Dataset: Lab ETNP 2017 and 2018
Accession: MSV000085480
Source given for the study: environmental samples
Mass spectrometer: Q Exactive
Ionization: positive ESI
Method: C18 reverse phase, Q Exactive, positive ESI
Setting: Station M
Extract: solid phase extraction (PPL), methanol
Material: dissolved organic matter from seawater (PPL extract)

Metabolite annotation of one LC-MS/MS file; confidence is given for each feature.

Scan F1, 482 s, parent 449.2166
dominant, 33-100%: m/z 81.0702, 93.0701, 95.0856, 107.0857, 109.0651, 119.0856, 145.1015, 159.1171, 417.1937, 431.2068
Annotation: The ion is C24H33O8+. (p = 1.00).
Peak formulas, by exact mass: 431.2068 C24H31O7+ (H2O lost); 159.1171 C12H15+; 119.0856 C9H11+; 109.0651 C7H9O+; 107.0857 C8H11+; 95.0856 C7H11+; 93.0701 C7H9+; 81.0702 C6H9+

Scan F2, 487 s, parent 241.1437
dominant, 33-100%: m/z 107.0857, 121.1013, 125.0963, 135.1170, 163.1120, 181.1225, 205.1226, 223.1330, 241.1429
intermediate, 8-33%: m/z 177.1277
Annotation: Ion C13H21O4+, likely [M+H]+ of C13H20O4; structure open. (p = 0.96).
Peak formulas, by exact mass: 241.1429 precursor; 223.1330 C13H19O3+ (H2O lost); 205.1226 C13H17O2+ (2 H2O lost); 181.1225 C11H17O2+ (C2H4O2 lost); 177.1277 C12H17O+ (CH2O2 + H2O lost); 163.1120 C11H15O+ (C2H6O3 lost); 135.1170 C10H15+; 125.0963 C8H13O+; 121.1013 C9H13+; 107.0857 C8H11+

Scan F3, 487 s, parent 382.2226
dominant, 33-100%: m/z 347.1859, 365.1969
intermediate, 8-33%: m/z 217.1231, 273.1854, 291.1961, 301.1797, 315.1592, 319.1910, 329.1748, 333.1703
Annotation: Ion C20H32NO6+, likely [M+NH4]+ of C20H28O6; structure open. (p = 0.98).
Peak formulas, by exact mass: 365.1969 C20H29O6+ (NH3 lost); 347.1859 C20H27O5+ (H2O + NH3 lost); 333.1703 C19H25O5+ (CH7NO lost); 329.1748 C20H25O4+ (2 H2O + NH3 lost); 319.1910 C19H27O4+ (CH5NO2 lost); 315.1592 C19H23O4+ (CH9NO2 lost); 301.1797 C19H25O3+ (CH7NO3 lost); 291.1961 C18H27O3+ (C2H5NO3 lost); 273.1854 C18H25O2+; 217.1231 C14H17O2+

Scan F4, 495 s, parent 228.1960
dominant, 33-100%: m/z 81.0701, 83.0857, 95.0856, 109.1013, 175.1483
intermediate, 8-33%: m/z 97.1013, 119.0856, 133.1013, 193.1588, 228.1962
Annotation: The ion is C13H26NO2+. (p = 1.00).
Peak formulas, by exact mass: 228.1962 precursor; 193.1588 C13H21O+ (H2O + NH3 lost); 175.1483 C13H19+ (2 H2O + NH3 lost); 133.1013 C10H13+ (C3H13NO2 lost); 119.0856 C9H11+; 109.1013 C8H13+; 97.1013 C7H13+; 95.0856 C7H11+; 83.0857 C6H11+; 81.0701 C6H9+

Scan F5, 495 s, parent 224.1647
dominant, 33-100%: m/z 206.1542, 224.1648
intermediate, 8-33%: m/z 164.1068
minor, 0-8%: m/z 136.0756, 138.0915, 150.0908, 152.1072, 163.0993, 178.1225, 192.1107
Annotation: Ion C13H22NO2+, likely [M+H]+ of C13H21NO2; structure open. (p = 0.85).
Peak formulas, by exact mass: 224.1648 precursor; 206.1542 C13H20NO+ (H2O lost); 178.1225 C11H16NO+ (C2H6O lost); 164.1068 C10H14NO+ (C3H8O lost); 152.1072 C9H14NO+ (C4H8O lost); 150.0908 C9H12NO+ (C4H10O lost); 138.0915 C8H12NO+ (C5H10O lost)

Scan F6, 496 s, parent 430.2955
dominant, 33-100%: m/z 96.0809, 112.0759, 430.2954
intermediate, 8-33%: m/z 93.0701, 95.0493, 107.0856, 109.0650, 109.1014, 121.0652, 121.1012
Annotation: The ion is C26H40NO4+. (p = 1.00).
Peak formulas, by exact mass: 430.2954 precursor; 121.1012 C9H13+; 121.0652 C8H9O+; 112.0759 C6H10NO+; 109.1014 C8H13+; 109.0650 C7H9O+; 107.0856 C8H11+; 96.0809 C6H10N+; 95.0493 C6H7O+; 93.0701 C7H9+

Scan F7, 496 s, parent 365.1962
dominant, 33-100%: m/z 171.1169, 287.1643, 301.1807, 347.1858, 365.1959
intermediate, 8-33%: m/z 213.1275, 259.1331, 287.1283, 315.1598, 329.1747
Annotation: Ion C20H29O6+, likely [M+H]+ of C20H28O6; structure open. (p = 0.90).
Peak formulas, by exact mass: 365.1959 precursor; 347.1858 C20H27O5+ (H2O lost); 329.1747 C20H25O4+ (2 H2O lost); 315.1598 C19H23O4+ (CH6O2 lost); 301.1807 C19H25O3+ (CH2O2 + H2O lost); 287.1643 C18H23O3+ (C2H6O3 lost); 287.1283 C17H19O4+ (C3H10O2 lost); 259.1331 C16H19O3+; 213.1275 C15H17O+; 171.1169 C13H15+

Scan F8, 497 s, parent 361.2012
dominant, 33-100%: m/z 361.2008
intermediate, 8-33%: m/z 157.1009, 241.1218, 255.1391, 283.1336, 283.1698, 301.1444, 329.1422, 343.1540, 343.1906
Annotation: The ion is C21H29O5+. (p = 0.99).
Peak formulas, by exact mass: 361.2008 precursor; 343.1906 C21H27O4+ (H2O lost); 301.1444 C18H21O4+ (C3H8O lost); 283.1698 C19H23O2+ (C2H6O3 lost); 283.1336 C18H19O3+ (C3H10O2 lost); 255.1391 C17H19O2+; 241.1218 C16H17O2+; 157.1009 C12H13+

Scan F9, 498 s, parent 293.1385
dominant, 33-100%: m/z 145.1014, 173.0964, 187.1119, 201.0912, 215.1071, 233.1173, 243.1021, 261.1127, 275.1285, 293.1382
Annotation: The ion is C16H21O5+. (p = 1.00).
Peak formulas, by exact mass: 293.1382 precursor; 275.1285 C16H19O4+ (H2O lost); 261.1127 C15H17O4+ (CH4O lost); 243.1021 C15H15O3+ (CH6O2 lost); 233.1173 C14H17O3+ (C2H4O2 lost); 215.1071 C14H15O2+ (C2H6O3 lost); 201.0912 C13H13O2+ (C3H8O3 lost); 187.1119 C13H15O+; 173.0964 C12H13O+

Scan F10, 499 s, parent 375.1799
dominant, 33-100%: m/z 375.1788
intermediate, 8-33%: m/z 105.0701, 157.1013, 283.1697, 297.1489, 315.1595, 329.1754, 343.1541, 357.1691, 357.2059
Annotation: The ion is C21H27O6+. (p = 1.00).
Peak formulas, by exact mass: 375.1788 precursor; 357.1691 C21H25O5+ (H2O lost); 343.1541 C20H23O5+ (CH4O lost); 329.1754 C20H25O4+ (CH2O2 lost); 315.1595 C19H23O4+ (C2H4O2 lost); 297.1489 C19H21O3+ (C2H6O3 lost); 283.1697 C19H23O2+ (C2H4O4 lost); 157.1013 C12H13+; 105.0701 C8H9+

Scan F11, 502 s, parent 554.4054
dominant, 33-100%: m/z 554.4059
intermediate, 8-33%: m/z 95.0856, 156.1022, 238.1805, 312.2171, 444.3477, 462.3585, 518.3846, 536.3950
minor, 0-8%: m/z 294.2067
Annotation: The ion is C31H56NO7+. (p = 0.91).
Peak formulas, by exact mass: 554.4059 precursor; 536.3950 C31H54NO6+ (H2O lost); 518.3846 C31H52NO5+ (2 H2O lost); 462.3585 C28H48NO4+ (C3H8O3 lost); 444.3477 C28H46NO3+; 312.2171 C17H30NO4+; 294.2067 C17H28NO3+; 238.1805 C14H24NO2+; 156.1022 C8H14NO2+; 95.0856 C7H11+

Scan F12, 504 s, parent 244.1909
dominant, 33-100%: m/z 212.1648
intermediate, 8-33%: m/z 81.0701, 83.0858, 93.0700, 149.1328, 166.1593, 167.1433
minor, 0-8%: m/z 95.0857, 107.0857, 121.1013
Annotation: Ion C13H26NO3+, likely [M+H]+ of C13H25NO3; structure open. Likely class: Fatty Acyls. (p = 1.00).
Peak formulas, by exact mass: 212.1648 C12H22NO2+ (CH4O lost); 167.1433 C11H19O+ (C2H7NO2 lost); 166.1593 C11H20N+ (C2H6O3 lost); 149.1328 C11H17+ (C2H9NO3 lost); 121.1013 C9H13+; 107.0857 C8H11+; 95.0857 C7H11+; 93.0700 C7H9+; 83.0858 C6H11+; 81.0701 C6H9+

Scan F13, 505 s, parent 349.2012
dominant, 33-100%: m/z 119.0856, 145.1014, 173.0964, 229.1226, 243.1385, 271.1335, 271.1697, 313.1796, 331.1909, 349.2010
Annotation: The ion is C20H29O5+. (p = 1.00).
Peak formulas, by exact mass: 349.2010 precursor; 331.1909 C20H27O4+ (H2O lost); 313.1796 C20H25O3+ (2 H2O lost); 271.1697 C18H23O2+ (C2H6O3 lost); 271.1335 C17H19O3+ (C3H10O2 lost); 243.1385 C16H19O2+; 229.1226 C15H17O2+; 173.0964 C12H13O+; 119.0856 C9H11+

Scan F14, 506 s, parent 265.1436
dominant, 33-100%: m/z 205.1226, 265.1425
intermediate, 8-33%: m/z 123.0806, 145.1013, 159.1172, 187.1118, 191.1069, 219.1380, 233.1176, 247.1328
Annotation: The ion is C15H21O4+. (p = 1.00).
Peak formulas, by exact mass: 265.1425 precursor; 247.1328 C15H19O3+ (H2O lost); 233.1176 C14H17O3+ (CH4O lost); 219.1380 C14H19O2+ (CH2O2 lost); 205.1226 C13H17O2+ (C2H4O2 lost); 191.1069 C12H15O2+ (C3H6O2 lost); 187.1118 C13H15O+ (C2H6O3 lost); 159.1172 C12H15+; 123.0806 C8H11O+

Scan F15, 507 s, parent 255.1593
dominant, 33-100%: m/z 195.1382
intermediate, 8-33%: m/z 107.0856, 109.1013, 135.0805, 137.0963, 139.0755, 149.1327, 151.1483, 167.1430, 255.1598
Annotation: The ion is C14H23O4+. (p = 0.99).
Peak formulas, by exact mass: 255.1598 precursor; 195.1382 C12H19O2+ (C2H4O2 lost); 167.1430 C11H19O+ (C3H4O3 lost); 151.1483 C11H19+; 149.1327 C11H17+; 139.0755 C8H11O2+; 137.0963 C9H13O+; 135.0805 C9H11O+; 109.1013 C8H13+; 107.0856 C8H11+

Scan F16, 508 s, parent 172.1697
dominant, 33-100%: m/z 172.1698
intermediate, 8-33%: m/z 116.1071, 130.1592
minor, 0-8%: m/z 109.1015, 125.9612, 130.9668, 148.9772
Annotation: Ion C10H22NO+, likely [M+H]+ of C10H21NO; structure open. Likely class: Carboxylic acids and derivatives. (p = 0.98).
Ranked candidates for C10H21NO [M+H]+: N,N-Dibutylacetamide, CCCCN(CCCC)C(C)=O, p=0.17; other, p=0.83
Peak formulas, by exact mass: 172.1698 precursor; 130.1592 C8H20N+ (C2H2O lost); 116.1071 C6H14NO+ (C4H8 lost); 109.1015 C8H13+ (C2H9NO lost)

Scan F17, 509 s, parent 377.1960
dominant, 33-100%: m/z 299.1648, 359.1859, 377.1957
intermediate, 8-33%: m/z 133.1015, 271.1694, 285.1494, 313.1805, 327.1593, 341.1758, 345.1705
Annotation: The ion is C21H29O6+. Likely class: Prenol lipids. (p = 1.00).
Peak formulas, by exact mass: 377.1957 precursor; 359.1859 C21H27O5+ (H2O lost); 345.1705 C20H25O5+ (CH4O lost); 341.1758 C21H25O4+ (2 H2O lost); 327.1593 C20H23O4+ (CH6O2 lost); 313.1805 C20H25O3+ (CH2O2 + H2O lost); 299.1648 C19H23O3+ (C2H6O3 lost); 285.1494 C18H21O3+ (C3H8O3 lost); 271.1694 C18H23O2+; 133.1015 C10H13+

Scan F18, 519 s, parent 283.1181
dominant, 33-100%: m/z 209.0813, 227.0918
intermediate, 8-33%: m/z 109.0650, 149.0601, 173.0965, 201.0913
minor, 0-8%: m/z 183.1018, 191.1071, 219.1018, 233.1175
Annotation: Ion C14H19O6+, likely [M+H]+ of C14H18O6; structure open. (p = 0.97).
Peak formulas, by exact mass: 227.0918 C11H15O5+ (C3H4O lost); 219.1018 C13H15O3+ (CH2O2 + H2O lost); 209.0813 C11H13O4+ (C3H6O2 lost); 201.0913 C13H13O2+ (CH6O4 lost); 191.1071 C12H15O2+ (C2H4O4 lost); 183.1018 C10H15O3+; 173.0965 C12H13O+; 149.0601 C9H9O2+; 109.0650 C7H9O+

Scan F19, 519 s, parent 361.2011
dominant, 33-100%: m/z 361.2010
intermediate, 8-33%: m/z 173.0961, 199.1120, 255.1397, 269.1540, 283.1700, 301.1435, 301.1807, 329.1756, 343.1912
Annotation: The ion is C21H29O5+. (p = 1.00).
Peak formulas, by exact mass: 361.2010 precursor; 343.1912 C21H27O4+ (H2O lost); 329.1756 C20H25O4+ (CH4O lost); 301.1807 C19H25O3+ (C2H4O2 lost); 301.1435 C18H21O4+ (C3H8O lost); 283.1700 C19H23O2+ (C2H6O3 lost); 269.1540 C18H21O2+ (C3H8O3 lost); 199.1120 C14H15O+; 173.0961 C12H13O+

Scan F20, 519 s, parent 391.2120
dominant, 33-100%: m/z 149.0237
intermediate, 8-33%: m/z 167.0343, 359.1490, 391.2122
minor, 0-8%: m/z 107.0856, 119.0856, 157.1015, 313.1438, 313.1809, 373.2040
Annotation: The ion is C22H31O6+. (p = 0.99).
Peak formulas, by exact mass: 391.2122 precursor; 313.1809 C20H25O3+ (C2H6O3 lost); 313.1438 C19H21O4+ (C3H10O2 lost); 167.0343 C8H7O4+; 157.1015 C12H13+; 149.0237 C8H5O3+; 119.0856 C9H11+; 107.0856 C8H11+

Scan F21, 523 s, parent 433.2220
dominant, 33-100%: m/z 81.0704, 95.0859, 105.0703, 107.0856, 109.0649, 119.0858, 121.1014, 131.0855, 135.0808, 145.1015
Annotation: Ion C24H33O7+, likely [M+H]+ of C24H32O7; structure open. (p = 0.83).
Ranked candidates for C24H32O7 [M+H]+: Chrolactomycin, C=C1C(=O)C2(OC)C(=O)OC34CC(C)C(C(=O)O)=CC3CCCC(C)CC(C)C1OC24, p=0.19; Atranone F, CC(=O)OC1C(C)=CCC2C(C(C)C)=CC(=O)OC2(C)CCC(C)=C2OC(=O)CC21O, p=0.09; Atranone T, CC1=CCC2=C(C(C)C)C(O)C(=O)OC2(C)CCC(C)=C2OC(=O)C3C2C1OC3(C)O, p=0.09; other, p=0.63
Peak formulas, by exact mass: 135.0808 C9H11O+; 131.0855 C10H11+; 121.1014 C9H13+; 119.0858 C9H11+; 109.0649 C7H9O+; 107.0856 C8H11+; 105.0703 C8H9+; 95.0859 C7H11+; 81.0704 C6H9+

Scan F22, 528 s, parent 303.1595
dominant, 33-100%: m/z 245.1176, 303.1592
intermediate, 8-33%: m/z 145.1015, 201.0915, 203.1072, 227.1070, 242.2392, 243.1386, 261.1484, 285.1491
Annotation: The ion is C18H23O4+. (p = 1.00).
Peak formulas, by exact mass: 303.1592 precursor; 285.1491 C18H21O3+ (H2O lost); 261.1484 C16H21O3+ (C2H2O lost); 245.1176 C15H17O3+ (C3H6O lost); 243.1386 C16H19O2+ (C2H4O2 lost); 227.1070 C15H15O2+ (C3H8O2 lost); 203.1072 C13H15O2+; 201.0915 C13H13O2+

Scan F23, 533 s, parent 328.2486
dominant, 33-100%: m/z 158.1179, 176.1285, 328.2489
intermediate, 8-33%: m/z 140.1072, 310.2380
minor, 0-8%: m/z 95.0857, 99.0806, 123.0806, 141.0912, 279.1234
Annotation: Level 3: C18H33NO4 | [M+H]+ | CC(C)CC1NC(=O)CCCCCCCC(C)OC(=O)CC1O or isomer.
Peak formulas, by exact mass: 328.2489 precursor; 310.2380 C18H32NO3+ (H2O lost); 176.1285 C8H18NO3+; 158.1179 C8H16NO2+; 140.1072 C8H14NO+; 123.0806 C8H11O+

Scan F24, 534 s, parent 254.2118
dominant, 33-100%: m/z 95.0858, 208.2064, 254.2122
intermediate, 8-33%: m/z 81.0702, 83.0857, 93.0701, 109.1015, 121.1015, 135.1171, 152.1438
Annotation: The ion is C15H28NO2+. (p = 0.99).
Peak formulas, by exact mass: 254.2122 precursor; 208.2064 C14H26N+ (CH2O2 lost); 152.1438 C10H18N+; 135.1171 C10H15+; 121.1015 C9H13+; 109.1015 C8H13+; 95.0858 C7H11+; 93.0701 C7H9+; 83.0857 C6H11+; 81.0702 C6H9+

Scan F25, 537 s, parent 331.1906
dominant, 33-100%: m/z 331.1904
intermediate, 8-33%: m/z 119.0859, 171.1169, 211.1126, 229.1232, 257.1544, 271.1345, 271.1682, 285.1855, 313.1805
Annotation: The ion is C20H27O4+. (p = 0.99).
Peak formulas, by exact mass: 331.1904 precursor; 313.1805 C20H25O3+ (H2O lost); 285.1855 C19H25O2+ (CH2O2 lost); 257.1544 C17H21O2+ (C3H6O2 lost); 229.1232 C15H17O2+; 211.1126 C15H15O+; 171.1169 C13H15+; 119.0859 C9H11+

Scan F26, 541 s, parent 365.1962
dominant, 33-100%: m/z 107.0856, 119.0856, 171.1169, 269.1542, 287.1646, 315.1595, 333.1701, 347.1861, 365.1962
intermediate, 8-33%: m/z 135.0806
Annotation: Ion C20H29O6+, likely [M+H]+ of C20H28O6; structure open. (p = 0.71).
Peak formulas, by exact mass: 365.1962 precursor; 347.1861 C20H27O5+ (H2O lost); 333.1701 C19H25O5+ (CH4O lost); 315.1595 C19H23O4+ (CH6O2 lost); 287.1646 C18H23O3+ (C2H6O3 lost); 269.1542 C18H21O2+ (C2H8O4 lost); 171.1169 C13H15+; 135.0806 C9H11O+; 119.0856 C9H11+; 107.0856 C8H11+

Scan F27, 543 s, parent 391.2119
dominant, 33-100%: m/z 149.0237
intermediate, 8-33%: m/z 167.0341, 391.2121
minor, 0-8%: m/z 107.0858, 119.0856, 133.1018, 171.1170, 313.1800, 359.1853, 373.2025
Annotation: The ion is C22H31O6+. (p = 1.00).
Peak formulas, by exact mass: 391.2121 precursor; 373.2025 C22H29O5+ (H2O lost); 359.1853 C21H27O5+ (CH4O lost); 313.1800 C20H25O3+ (C2H6O3 lost); 171.1170 C13H15+; 167.0341 C8H7O4+; 149.0237 C8H5O3+; 133.1018 C10H13+; 119.0856 C9H11+; 107.0858 C8H11+

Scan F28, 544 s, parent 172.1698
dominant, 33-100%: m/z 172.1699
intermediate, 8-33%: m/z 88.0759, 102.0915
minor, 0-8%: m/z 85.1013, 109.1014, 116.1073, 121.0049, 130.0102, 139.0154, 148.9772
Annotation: Ion C10H22NO+, likely [M+H]+ of C10H21NO; structure open. (p = 0.98).
Ranked candidates for C10H21NO [M+H]+: Decanamide, CCCCCCCCCC(N)=O, p=0.20; other, p=0.80
Peak formulas, by exact mass: 172.1699 precursor; 116.1073 C6H14NO+ (C4H8 lost); 109.1014 C8H13+ (C2H9NO lost); 102.0915 C5H12NO+ (C5H10 lost); 88.0759 C4H10NO+ (C6H12 lost); 85.1013 C6H13+ (C4H9NO lost)

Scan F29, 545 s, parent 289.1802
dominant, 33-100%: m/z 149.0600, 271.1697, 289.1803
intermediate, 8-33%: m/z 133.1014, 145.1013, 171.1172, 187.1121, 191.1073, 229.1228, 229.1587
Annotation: The ion is C18H25O3+. (p = 0.99).
Peak formulas, by exact mass: 289.1803 precursor; 271.1697 C18H23O2+ (H2O lost); 229.1587 C16H21O+ (C2H4O2 lost); 229.1228 C15H17O2+ (C3H8O lost); 191.1073 C12H15O2+ (C6H10O lost); 187.1121 C13H15O+; 171.1172 C13H15+; 149.0600 C9H9O2+; 133.1014 C10H13+

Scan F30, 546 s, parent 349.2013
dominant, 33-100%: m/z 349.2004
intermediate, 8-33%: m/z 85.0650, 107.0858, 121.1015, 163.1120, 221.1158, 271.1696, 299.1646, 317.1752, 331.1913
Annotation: The ion is C20H29O5+. (p = 1.00).
Peak formulas, by exact mass: 349.2004 precursor; 331.1913 C20H27O4+ (H2O lost); 317.1752 C19H25O4+ (CH4O lost); 299.1646 C19H23O3+ (CH6O2 lost); 271.1696 C18H23O2+ (C2H6O3 lost); 163.1120 C11H15O+; 121.1015 C9H13+; 107.0858 C8H11+; 85.0650 C5H9O+

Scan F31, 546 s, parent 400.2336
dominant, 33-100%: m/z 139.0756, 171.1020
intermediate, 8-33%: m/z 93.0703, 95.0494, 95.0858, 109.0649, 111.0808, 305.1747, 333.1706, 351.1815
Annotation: Ion C20H34NO7+, likely [M+NH4]+ of C20H30O7; structure open. (p = 0.98).
Peak formulas, by exact mass: 351.1815 C19H27O6+ (CH7NO lost); 333.1706 C19H25O5+ (CH9NO2 lost); 305.1747 C18H25O4+ (C2H9NO3 lost); 171.1020 C9H15O3+; 139.0756 C8H11O2+; 111.0808 C7H11O+; 109.0649 C7H9O+; 95.0858 C7H11+; 95.0494 C6H7O+; 93.0703 C7H9+

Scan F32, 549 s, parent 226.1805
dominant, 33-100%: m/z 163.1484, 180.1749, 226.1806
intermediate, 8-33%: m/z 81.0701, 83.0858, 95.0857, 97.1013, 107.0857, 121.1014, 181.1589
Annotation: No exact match. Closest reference: Brassylic acid, O=C(O)CCCCCCCCCCCC(=O)O ([M+H-H2O]+ 227.1642), shifted by -0.9840 (+HN -O). That gives C13H24NO2+. Suggests O replaced by NH (such as acid to amide). Treat the relationship as a lead only.
Peak formulas, by exact mass: 226.1806 precursor; 181.1589 C12H21O+ (CH3NO lost); 180.1749 C12H22N+ (CH2O2 lost); 163.1484 C12H19+ (CH5NO2 lost); 121.1014 C9H13+; 107.0857 C8H11+; 97.1013 C7H13+; 95.0857 C7H11+; 83.0858 C6H11+; 81.0701 C6H9+

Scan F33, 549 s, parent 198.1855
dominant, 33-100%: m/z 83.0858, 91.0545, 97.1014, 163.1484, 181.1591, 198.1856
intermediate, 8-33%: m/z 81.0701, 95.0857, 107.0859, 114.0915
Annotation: The ion is C12H24NO+. (p = 1.00).
Peak formulas, by exact mass: 198.1856 precursor; 181.1591 C12H21O+ (NH3 lost); 163.1484 C12H19+ (H2O + NH3 lost); 114.0915 C6H12NO+ (C6H12 lost); 107.0859 C8H11+ (C4H13NO lost); 97.1014 C7H13+; 95.0857 C7H11+; 91.0545 C7H7+; 83.0858 C6H11+; 81.0701 C6H9+

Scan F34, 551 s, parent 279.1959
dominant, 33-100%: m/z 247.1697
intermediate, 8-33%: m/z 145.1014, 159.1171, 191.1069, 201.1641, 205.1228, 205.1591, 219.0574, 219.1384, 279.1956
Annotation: The ion is C17H27O3+. (p = 1.00).
Peak formulas, by exact mass: 279.1956 precursor; 247.1697 C16H23O2+ (CH4O lost); 219.1384 C14H19O2+ (C3H8O lost); 205.1591 C14H21O+ (C3H6O2 lost); 205.1228 C13H17O2+ (C4H10O lost); 201.1641 C15H21+ (C2H6O3 lost); 191.1069 C12H15O2+ (C5H12O lost); 159.1171 C12H15+

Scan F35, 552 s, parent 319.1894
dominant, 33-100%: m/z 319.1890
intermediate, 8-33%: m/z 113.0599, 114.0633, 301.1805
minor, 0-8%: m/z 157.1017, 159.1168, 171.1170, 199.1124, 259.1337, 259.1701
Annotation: The ion is C19H27O4+. (p = 1.00).
Peak formulas, by exact mass: 319.1890 precursor; 301.1805 C19H25O3+ (H2O lost); 259.1701 C17H23O2+ (C2H4O2 lost); 259.1337 C16H19O3+ (C3H8O lost); 199.1124 C14H15O+; 171.1170 C13H15+; 159.1168 C12H15+; 157.1017 C12H13+; 113.0599 C6H9O2+

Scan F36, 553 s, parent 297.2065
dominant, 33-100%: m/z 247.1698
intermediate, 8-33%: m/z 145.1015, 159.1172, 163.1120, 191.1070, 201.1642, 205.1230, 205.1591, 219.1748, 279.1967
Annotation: The ion is C17H29O4+. (p = 1.00).
Peak formulas, by exact mass: 279.1967 C17H27O3+ (H2O lost); 247.1698 C16H23O2+ (CH6O2 lost); 219.1748 C15H23O+ (C2H6O3 lost); 205.1591 C14H21O+ (C3H8O3 lost); 201.1642 C15H21+ (C2H8O4 lost); 163.1120 C11H15O+; 159.1172 C12H15+

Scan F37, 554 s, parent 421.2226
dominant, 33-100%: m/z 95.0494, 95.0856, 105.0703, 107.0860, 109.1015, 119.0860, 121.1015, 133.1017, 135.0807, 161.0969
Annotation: Ion C23H33O7+, likely [M+H]+ of C23H32O7; structure open. (p = 0.83).
Peak formulas, by exact mass: 161.0969 C11H13O+; 135.0807 C9H11O+; 133.1017 C10H13+; 121.1015 C9H13+; 119.0860 C9H11+; 109.1015 C8H13+; 107.0860 C8H11+; 105.0703 C8H9+; 95.0856 C7H11+; 95.0494 C6H7O+

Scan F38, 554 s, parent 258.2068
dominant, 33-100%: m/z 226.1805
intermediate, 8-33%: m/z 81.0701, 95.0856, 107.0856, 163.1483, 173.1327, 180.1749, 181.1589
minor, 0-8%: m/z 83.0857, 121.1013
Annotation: Ion C14H28NO3+, likely [M+H]+ of C14H27NO3; structure open. (p = 0.99).
Ranked candidates for C14H27NO3 [M+H]+: COC(=O)CCCCCCCCCCCC(N)=O (in silico), p=0.09; 14-amino-14-oxotetradecanoic acid, NC(=O)CCCCCCCCCCCCC(=O)O (in silico), p=0.03; other, p=0.88
Peak formulas, by exact mass: 226.1805 C13H24NO2+ (CH4O lost); 181.1589 C12H21O+ (C2H7NO2 lost); 180.1749 C12H22N+ (C2H6O3 lost); 173.1327 C13H17+ (CH11NO3 lost); 163.1483 C12H19+ (C2H9NO3 lost); 121.1013 C9H13+; 107.0856 C8H11+; 95.0856 C7H11+; 83.0857 C6H11+; 81.0701 C6H9+
